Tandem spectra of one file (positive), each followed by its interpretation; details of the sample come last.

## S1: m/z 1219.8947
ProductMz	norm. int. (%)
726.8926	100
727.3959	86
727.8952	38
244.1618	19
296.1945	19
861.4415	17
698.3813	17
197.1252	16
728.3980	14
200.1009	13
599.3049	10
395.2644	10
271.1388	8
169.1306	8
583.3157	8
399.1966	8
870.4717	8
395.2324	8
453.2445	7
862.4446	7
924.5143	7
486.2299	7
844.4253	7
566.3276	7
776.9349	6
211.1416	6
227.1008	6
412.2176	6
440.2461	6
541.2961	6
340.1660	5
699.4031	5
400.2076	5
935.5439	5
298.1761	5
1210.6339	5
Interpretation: No annotation. Retention 5.4 min.

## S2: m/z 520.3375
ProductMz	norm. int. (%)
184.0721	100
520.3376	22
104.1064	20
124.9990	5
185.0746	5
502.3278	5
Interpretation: lysophosphatidylcholine; LPC 18:2; C26H50NO7P; [M+H]+. Retention 6.8 min.
Peak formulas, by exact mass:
104.1064 = C5H14NO+
124.9990 = C2H6O4P+
184.0721 = C5H15NO4P+
502.3278 = C26H49NO6P+ (loss of H2O)
520.3376 = C26H51NO7P+ (precursor)

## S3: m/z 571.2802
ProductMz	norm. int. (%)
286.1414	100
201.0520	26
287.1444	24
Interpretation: Composition C34H39N2O6+; not identified further. Estimated probability 1.00. Retention 6.1 min.
Peak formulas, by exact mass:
286.1414 = C17H20NO3+

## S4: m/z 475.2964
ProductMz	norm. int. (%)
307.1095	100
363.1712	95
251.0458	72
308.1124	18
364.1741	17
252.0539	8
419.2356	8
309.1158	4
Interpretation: Ion C28H44O4P+, likely [M+H]+ of C28H43O4P; structure open. Estimated probability 0.90. Retention 8.3 min.
Peak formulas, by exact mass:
251.0458 = C12H12O4P+
307.1095 = C16H20O4P+ (loss of C12H24)
363.1712 = C20H28O4P+ (loss of C8H16)
419.2356 = C24H36O4P+ (loss of C4H8)
Chance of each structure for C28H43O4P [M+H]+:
bis(2,4-ditert-butylphenyl) hydrogen phosphate, CC(C)(C)c1ccc(OP(=O)(O)Oc2ccc(C(C)(C)C)cc2C(C)(C)C)c(C(C)(C)C)c1 (0.30)
bis(2,6-ditert-butylphenyl) hydrogen phosphate, CC(C)(C)c1cccc(C(C)(C)C)c1OP(=O)(O)Oc1c(C(C)(C)C)cccc1C(C)(C)C (0.07)
CC(C)(C)CC(C)(C)c1ccc(OP(=O)(O)Oc2ccc(C(C)(C)CC(C)(C)C)cc2)cc1 (0.04)
bis(3,5-ditert-butylphenyl) hydrogen phosphate, CC(C)(C)c1cc(OP(=O)(O)Oc2cc(C(C)(C)C)cc(C(C)(C)C)c2)cc(C(C)(C)C)c1 (0.03)
something else (0.56)

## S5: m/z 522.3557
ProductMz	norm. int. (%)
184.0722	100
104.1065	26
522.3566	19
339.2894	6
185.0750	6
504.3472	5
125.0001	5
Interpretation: Lipid: LPC 18:1 (C26H52NO7P, [M+H]+). Double-bond position and branching are not determined. Retention 7.2 min.
Peak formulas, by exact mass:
104.1065 = C5H14NO+
125.0001 = C2H6O4P+
184.0722 = C5H15NO4P+
339.2894 = C21H39O3+ (loss of C5H14NO4P)
522.3566 = C26H53NO7P+ (precursor)

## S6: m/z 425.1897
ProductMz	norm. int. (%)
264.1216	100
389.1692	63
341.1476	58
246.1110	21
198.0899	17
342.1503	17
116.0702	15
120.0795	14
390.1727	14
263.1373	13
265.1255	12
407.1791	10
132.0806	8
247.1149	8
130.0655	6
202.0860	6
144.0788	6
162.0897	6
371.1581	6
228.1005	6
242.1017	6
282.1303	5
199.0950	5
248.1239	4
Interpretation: Ion C20H29N2O8+, likely [M+H]+ of C20H28N2O8; structure open. Likely class: Carboxylic acids and derivatives. Estimated probability 0.99. Retention 3.1 min.
Peak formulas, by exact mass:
116.0702 = C5H10NO2+
120.0795 = C8H10N+
130.0655 = C9H8N+
132.0806 = C9H10N+
198.0899 = C13H12NO+
202.0860 = C12H12NO2+
228.1005 = C14H14NO2+ (loss of C6H15NO6)
242.1017 = C11H16NO5+ (loss of C9H13NO3)
246.1110 = C14H16NO3+ (loss of C6H13NO5)
263.1373 = C14H19N2O3+ (loss of C6H10O5)
264.1216 = C14H18NO4+ (loss of C6H11NO4)
341.1476 = C19H21N2O4+ (loss of CH8O4)
371.1581 = C20H23N2O5+ (loss of 3 H2O)
389.1692 = C20H25N2O6+ (loss of 2 H2O)
407.1791 = C20H27N2O7+ (loss of H2O)
Chance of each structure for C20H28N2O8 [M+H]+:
O=C(CNC(Cc1ccccc1)C(=O)N1CCCC1C(=O)O)C(O)C(O)C(O)CO (in silico) (0.19)
O=C(O)C1CCCN1C(=O)C(Cc1ccccc1)NCC1(O)OC(CO)C(O)C1O (in silico) (0.04)
something else (0.77)

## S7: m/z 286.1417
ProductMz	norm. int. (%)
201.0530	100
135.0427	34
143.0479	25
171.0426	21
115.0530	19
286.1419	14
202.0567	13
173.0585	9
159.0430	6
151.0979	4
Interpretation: Putatively Piperine (C17H19NO3, [M+H]+): O=C(C=CC=Cc1ccc2c(c1)OCO2)N1CCCCC1 Regioisomers cannot be ruled out by MS2. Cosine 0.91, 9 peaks. Retention 6.0 min.
Peak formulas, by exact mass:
115.0530 = C9H7+ (loss of C8H13NO3)
135.0427 = C8H7O2+ (loss of C9H13NO)
143.0479 = C10H7O+ (loss of C7H13NO2)
159.0430 = C10H7O2+ (loss of C7H13NO)
171.0426 = C11H7O2+ (loss of C6H13NO)
173.0585 = C11H9O2+ from *C=CC=Cc1ccc2c(c1)OCO2
201.0530 = C12H9O3+ from *C(=O)C=CC=Cc1ccc2c(c1)OCO2
286.1419 = C17H20NO3+ (precursor)

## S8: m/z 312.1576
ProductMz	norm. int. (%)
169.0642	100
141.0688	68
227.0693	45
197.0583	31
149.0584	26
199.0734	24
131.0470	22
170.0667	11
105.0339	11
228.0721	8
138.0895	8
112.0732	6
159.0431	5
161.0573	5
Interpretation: Composition C19H22NO3+; not identified further. Estimated probability 1.00. Retention 6.5 min.
Peak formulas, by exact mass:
105.0339 = C7H5O+
141.0688 = C11H9+ (loss of C8H13NO3)
149.0584 = C9H9O2+ (loss of C10H13NO)
159.0431 = C10H7O2+ (loss of C9H15NO)
169.0642 = C12H9O+ (loss of C7H13NO2)
197.0583 = C13H9O2+ (loss of C6H13NO)
227.0693 = C14H11O3+ (loss of C5H11N)

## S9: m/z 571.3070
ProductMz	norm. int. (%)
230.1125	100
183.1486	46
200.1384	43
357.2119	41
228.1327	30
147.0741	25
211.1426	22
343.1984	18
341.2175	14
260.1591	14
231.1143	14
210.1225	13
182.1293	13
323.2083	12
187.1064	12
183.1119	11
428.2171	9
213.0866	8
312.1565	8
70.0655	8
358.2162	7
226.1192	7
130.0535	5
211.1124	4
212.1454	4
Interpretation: Ion C25H43N6O9+, likely [M+H]+ of C25H42N6O9; structure open. Estimated probability 0.96. Retention 3.0 min.
Peak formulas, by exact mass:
70.0655 = C4H8N+
183.1119 = C9H15N2O2+
183.1486 = C10H19N2O+
187.1064 = C8H15N2O3+
200.1384 = C9H18N3O2+
210.1225 = C10H16N3O2+
211.1426 = C11H19N2O2+
228.1327 = C10H18N3O3+
230.1125 = C9H16N3O4+
260.1591 = C11H22N3O4+
428.2171 = C23H30N3O5+ (loss of C2H13N3O4)

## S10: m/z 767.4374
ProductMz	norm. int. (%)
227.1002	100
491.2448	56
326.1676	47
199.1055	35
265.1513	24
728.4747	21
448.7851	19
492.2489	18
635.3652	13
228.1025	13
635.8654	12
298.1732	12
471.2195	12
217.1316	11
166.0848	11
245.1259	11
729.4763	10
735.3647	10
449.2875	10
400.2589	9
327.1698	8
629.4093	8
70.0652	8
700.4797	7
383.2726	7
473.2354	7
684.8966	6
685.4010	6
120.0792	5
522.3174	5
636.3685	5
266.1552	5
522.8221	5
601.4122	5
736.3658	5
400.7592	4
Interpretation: No confident match or formula. Retention 5.1 min.

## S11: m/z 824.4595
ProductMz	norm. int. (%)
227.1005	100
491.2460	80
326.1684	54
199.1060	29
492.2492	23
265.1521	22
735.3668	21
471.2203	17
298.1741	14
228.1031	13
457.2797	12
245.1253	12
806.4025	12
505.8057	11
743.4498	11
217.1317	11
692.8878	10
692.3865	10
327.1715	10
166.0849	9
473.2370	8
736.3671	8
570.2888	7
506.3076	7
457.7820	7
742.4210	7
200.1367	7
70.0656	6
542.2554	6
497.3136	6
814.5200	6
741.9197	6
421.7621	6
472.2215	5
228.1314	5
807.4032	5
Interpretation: Not annotated. Retention 5.2 min.

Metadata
Source given for the study: food metagenome
Mass spectrometer: maXis
Run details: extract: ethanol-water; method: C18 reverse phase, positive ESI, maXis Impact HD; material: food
Project: GFOP - Food - Plate1-26;28
Accession: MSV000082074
